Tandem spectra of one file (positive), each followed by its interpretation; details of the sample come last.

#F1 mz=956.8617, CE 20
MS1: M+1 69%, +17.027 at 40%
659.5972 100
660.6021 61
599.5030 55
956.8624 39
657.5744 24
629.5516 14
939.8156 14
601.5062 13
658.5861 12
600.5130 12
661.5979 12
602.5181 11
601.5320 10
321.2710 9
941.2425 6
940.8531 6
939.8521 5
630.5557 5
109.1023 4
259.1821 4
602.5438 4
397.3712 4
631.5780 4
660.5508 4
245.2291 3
Level 3: TG 58:4 | C61H110O6 | [M+NH4]+. Retention time: 9.9 min.
Annotated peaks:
- 956.8624 precursor
- 661.5979 C42H79NO4+•
- 660.6021 C43H80O4+•
- 659.5972 C43H79O4+
- 658.5861 C43H78O4+•
- 629.5516 C41H73O4+
- 602.5181 C38H68NO4+
- 600.5130 C39H68O4+•
- 599.5030 C39H67O4+

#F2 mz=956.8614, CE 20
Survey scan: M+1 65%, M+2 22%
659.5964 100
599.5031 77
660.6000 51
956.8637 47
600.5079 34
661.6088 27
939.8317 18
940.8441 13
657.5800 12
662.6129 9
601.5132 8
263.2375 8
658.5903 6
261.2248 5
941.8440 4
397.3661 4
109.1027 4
triacylglycerol; TG 58:4; C61H110O6; [M+NH4]+. Retention time: 10.0 min.
Annotated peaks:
- 956.8637 precursor
- 940.8441 C61H112O6+•
- 939.8317 C61H111O6+
- 661.6088 C43H81O4+
- 659.5964 C43H79O4+
- 657.5800 C43H77O4+
- 599.5031 C39H67O4+
- 397.3661 C25H49O3+
- 263.2375 C18H31O+

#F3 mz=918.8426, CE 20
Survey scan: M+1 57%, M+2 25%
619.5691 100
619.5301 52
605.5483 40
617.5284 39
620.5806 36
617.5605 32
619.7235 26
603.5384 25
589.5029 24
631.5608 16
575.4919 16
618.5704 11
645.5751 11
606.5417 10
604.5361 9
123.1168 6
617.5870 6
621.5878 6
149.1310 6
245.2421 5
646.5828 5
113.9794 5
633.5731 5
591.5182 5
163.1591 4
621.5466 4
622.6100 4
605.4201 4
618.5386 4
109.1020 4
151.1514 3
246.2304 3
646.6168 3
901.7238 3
Composition C58H112NO6+; not identified further. (p = 0.94). Retention time: 10.0 min.
Annotated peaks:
- 619.5691 C40H75O4+
- 619.5301 C39H71O5+
- 618.5704 C36H76NO6+
- 617.5870 C41H77O3+
- 606.5417 C38H72NO4+
- 605.5483 C39H73O4+
- 603.5384 C39H71O4+
- 589.5029 C37H67NO4+•
- 575.4919 C36H65NO4+•
- 123.1168 C9H15+

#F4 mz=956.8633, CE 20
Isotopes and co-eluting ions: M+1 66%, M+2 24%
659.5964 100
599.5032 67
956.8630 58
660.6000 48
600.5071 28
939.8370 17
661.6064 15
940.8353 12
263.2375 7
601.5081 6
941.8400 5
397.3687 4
[M+NH4]+ of TG 58:4, C61H110O6 (rule-based lipid annotation). Retention time: 9.9 min.
Annotated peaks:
- 956.8630 precursor
- 940.8353 C60H110NO6+
- 939.8370 C61H111O6+
- 659.5964 C43H79O4+
- 599.5032 C39H67O4+
- 263.2375 C18H31O+

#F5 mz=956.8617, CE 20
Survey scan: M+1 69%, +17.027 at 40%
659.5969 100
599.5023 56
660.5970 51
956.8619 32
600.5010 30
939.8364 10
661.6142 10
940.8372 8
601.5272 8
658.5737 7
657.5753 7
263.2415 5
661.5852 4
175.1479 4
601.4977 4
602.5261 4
Composition C61H114NO6+; not identified further. (p = 1.00). Retention time: 9.9 min.
Annotated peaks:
- 956.8619 precursor
- 940.8372 C60H110NO6+
- 939.8364 C61H111O6+
- 661.6142 C43H81O4+
- 659.5969 C43H79O4+
- 658.5737 C42H76NO4+
- 600.5010 C38H66NO4+
- 599.5023 C39H67O4+
- 175.1479 C13H19+

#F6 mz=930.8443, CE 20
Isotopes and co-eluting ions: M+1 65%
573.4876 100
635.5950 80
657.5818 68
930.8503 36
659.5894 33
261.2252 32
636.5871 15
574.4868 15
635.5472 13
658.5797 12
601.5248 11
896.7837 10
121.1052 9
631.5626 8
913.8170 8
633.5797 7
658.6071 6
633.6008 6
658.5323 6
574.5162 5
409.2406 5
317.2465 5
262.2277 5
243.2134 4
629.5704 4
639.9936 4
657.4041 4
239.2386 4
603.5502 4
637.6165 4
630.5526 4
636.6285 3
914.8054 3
triacylglycerol; TG 56:3; C59H108O6; [M+NH4]+. Retention time: 10.0 min.
Annotated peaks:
- 930.8503 precursor
- 913.8170 C59H109O6+
- 658.5797 C42H76NO4+
- 657.5818 C43H77O4+
- 635.5950 C41H79O4+
- 635.5472 C39H73NO5+•
- 633.5797 C41H77O4+
- 631.5626 C41H75O4+
- 629.5704 C38H77O6+
- 574.4868 C36H64NO4+
- 573.4876 C37H65O4+
- 317.2465 C21H33O2+

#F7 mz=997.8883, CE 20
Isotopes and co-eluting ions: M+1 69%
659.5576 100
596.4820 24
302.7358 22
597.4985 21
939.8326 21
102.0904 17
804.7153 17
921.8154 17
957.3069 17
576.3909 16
Composition C63H117N2O6+; not identified further. Another ion of the same compound would help confirm this. (p = 0.98). Retention time: 10.0 min.
Annotated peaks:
- 939.8326 C61H111O6+
- 921.8154 C60H107NO5+•
- 804.7153 C51H96O6+•
- 659.5576 C42H75O5+
- 597.4985 C38H65N2O3+
- 596.4820 C39H64O4+•
- 102.0904 C5H12NO+

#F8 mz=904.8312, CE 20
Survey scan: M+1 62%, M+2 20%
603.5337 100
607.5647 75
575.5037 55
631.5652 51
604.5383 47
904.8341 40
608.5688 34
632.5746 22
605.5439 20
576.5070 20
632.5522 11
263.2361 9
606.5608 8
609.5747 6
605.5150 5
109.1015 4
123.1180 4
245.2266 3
triacylglycerol; TG 54:2; C57H106O6; [M+NH4]+. Sum composition; the individual chains are not resolved. Retention time: 9.9 min.
Annotated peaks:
- 904.8341 precursor
- 632.5746 C41H76O4+•
- 631.5652 C41H75O4+
- 607.5647 C39H75O4+
- 605.5150 C38H69O5+
- 603.5337 C39H71O4+
- 575.5037 C37H67O4+
- 263.2361 C18H31O+
- 109.1015 C8H13+

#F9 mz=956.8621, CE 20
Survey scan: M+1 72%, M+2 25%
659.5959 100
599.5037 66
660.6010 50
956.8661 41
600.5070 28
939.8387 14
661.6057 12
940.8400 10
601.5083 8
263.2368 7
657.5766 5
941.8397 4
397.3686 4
Lipid: TG 58:4 (C61H110O6, [M+NH4]+). Retention time: 9.9 min.
Annotated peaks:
- 956.8661 precursor
- 940.8400 C61H112O6+•
- 939.8387 C61H111O6+
- 659.5959 C43H79O4+
- 599.5037 C39H67O4+
- 263.2368 C18H31O+

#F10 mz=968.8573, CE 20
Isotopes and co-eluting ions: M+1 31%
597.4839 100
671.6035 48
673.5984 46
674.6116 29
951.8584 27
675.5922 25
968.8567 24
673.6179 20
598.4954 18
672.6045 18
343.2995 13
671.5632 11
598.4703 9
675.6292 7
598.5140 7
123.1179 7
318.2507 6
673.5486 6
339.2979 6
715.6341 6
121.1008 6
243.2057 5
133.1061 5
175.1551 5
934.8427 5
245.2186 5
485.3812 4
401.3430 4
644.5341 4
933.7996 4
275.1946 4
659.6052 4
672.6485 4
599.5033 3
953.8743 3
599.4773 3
Composition C62H114NO6+; not identified further. (p = 0.95). Retention time: 10.0 min.
Annotated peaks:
- 968.8567 precursor
- 951.8584 C62H113NO5+•
- 675.6292 C44H83O4+
- 675.5922 C43H79O5+
- 674.6116 C43H80NO4+
- 673.5984 C43H79NO4+•
- 671.5632 C43H75O5+
- 598.4954 C39H66O4+•
- 597.4839 C39H65O4+
- 485.3812 C28H53O6+
- 343.2995 C24H39O+
- 121.1008 C9H13+

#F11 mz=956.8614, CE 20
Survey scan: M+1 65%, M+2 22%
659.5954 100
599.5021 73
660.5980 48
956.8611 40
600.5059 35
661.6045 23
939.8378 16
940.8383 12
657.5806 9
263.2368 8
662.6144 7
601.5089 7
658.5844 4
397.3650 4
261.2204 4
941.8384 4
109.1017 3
Composition C61H114NO6+; not identified further. (p = 1.00). Retention time: 10.0 min.
Annotated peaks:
- 956.8611 precursor
- 940.8383 C60H110NO6+
- 939.8378 C61H111O6+
- 661.6045 C42H79NO4+•
- 659.5954 C43H79O4+
- 657.5806 C43H77O4+
- 599.5021 C39H67O4+
- 263.2368 C18H31O+
- 261.2204 C18H29O+

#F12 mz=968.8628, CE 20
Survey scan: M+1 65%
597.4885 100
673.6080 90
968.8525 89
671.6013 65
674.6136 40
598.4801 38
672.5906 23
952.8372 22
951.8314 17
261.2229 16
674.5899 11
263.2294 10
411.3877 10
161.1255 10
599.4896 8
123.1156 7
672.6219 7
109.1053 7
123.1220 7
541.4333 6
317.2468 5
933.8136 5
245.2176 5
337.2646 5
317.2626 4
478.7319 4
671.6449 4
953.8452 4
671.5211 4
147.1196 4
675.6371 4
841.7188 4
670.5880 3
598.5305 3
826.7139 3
Composition C62H114NO6+; not identified further. (p = 0.99). Retention time: 10.0 min.
Annotated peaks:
- 952.8372 C61H110NO6+
- 672.5906 C43H78NO4+
- 671.6013 C44H79O4+
- 598.4801 C38H64NO4+
- 597.4885 C39H65O4+
- 317.2468 C21H33O2+
- 261.2229 C18H29O+

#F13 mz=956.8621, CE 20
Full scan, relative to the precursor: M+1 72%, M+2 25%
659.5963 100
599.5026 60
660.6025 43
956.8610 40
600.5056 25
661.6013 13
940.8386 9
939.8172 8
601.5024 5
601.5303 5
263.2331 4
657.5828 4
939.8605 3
triacylglycerol; TG 58:4; C61H110O6; [M+NH4]+. Retention time: 9.9 min.
Annotated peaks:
- 956.8610 precursor
- 940.8386 C60H110NO6+
- 659.5963 C43H79O4+
- 599.5026 C39H67O4+

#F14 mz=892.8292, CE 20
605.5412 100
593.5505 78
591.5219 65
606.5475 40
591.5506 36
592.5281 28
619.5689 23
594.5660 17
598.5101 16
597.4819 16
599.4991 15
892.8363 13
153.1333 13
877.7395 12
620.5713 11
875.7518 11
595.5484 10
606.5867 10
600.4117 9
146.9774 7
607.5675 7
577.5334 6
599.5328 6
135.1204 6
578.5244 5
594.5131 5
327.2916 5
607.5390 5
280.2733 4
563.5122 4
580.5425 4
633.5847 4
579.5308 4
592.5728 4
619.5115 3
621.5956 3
Composition C56H110NO6+; not identified further. (p = 0.99). Retention time: 9.9 min.
Annotated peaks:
- 892.8363 precursor
- 633.5847 C41H77O4+
- 619.5689 C40H75O4+
- 607.5675 C39H75O4+
- 605.5412 C38H71NO4+•
- 594.5131 C36H68NO5+
- 593.5505 C38H73O4+
- 591.5219 C37H69NO4+•

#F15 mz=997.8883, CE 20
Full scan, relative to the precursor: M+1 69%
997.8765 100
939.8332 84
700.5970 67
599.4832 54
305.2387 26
Composition C63H117N2O6+; not identified further. Another ion of the same compound would help confirm this. (p = 0.92). Retention time: 10.0 min.
Annotated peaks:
- 939.8332 C61H111O6+
- 700.5970 C45H80O5+•

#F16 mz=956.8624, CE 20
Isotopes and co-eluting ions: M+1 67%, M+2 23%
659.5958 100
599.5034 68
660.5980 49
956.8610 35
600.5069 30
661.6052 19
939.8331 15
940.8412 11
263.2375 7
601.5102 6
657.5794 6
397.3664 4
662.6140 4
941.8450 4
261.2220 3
Lipid: TG 58:4 (C61H110O6, [M+NH4]+). Retention time: 10.0 min.
Annotated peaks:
- 956.8610 precursor
- 940.8412 C61H112O6+•
- 939.8331 C61H111O6+
- 659.5958 C43H79O4+
- 657.5794 C43H77O4+
- 599.5034 C39H67O4+
- 397.3664 C25H49O3+
- 263.2375 C18H31O+

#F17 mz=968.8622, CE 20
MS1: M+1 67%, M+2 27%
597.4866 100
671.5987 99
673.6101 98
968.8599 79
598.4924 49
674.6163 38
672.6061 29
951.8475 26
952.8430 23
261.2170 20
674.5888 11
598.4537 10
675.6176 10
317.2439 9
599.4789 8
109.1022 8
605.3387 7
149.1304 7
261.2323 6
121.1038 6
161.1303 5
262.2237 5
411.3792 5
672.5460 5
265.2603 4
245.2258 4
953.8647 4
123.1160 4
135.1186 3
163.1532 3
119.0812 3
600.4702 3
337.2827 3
[M+NH4]+ of TG 59:5, C62H110O6 (rule-based lipid annotation). Retention time: 9.9 min.
Annotated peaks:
- 968.8599 precursor
- 952.8430 C62H112O6+•
- 674.5888 C43H78O5+•
- 673.6101 C44H81O4+
- 672.6061 C44H80O4+•
- 671.5987 C44H79O4+
- 597.4866 C39H65O4+
- 245.2258 C18H29+
- 109.1022 C8H13+

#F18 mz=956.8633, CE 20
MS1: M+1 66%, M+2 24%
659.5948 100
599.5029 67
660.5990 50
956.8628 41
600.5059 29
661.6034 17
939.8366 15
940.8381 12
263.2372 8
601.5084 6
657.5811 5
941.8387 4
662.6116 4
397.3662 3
[M+NH4]+ of TG 58:4, C61H110O6 (rule-based lipid annotation). Retention time: 10.0 min.
Annotated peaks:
- 956.8628 precursor
- 940.8381 C60H110NO6+
- 939.8366 C61H111O6+
- 659.5948 C43H79O4+
- 657.5811 C43H77O4+
- 599.5029 C39H67O4+
- 263.2372 C18H31O+

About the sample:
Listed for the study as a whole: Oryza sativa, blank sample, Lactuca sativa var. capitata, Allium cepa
Acquired on: Waters Xevo G2 Q-Tof
Sample: tissue: seed; organism: Glycine max; cultivar: Tanbaguro
Dataset: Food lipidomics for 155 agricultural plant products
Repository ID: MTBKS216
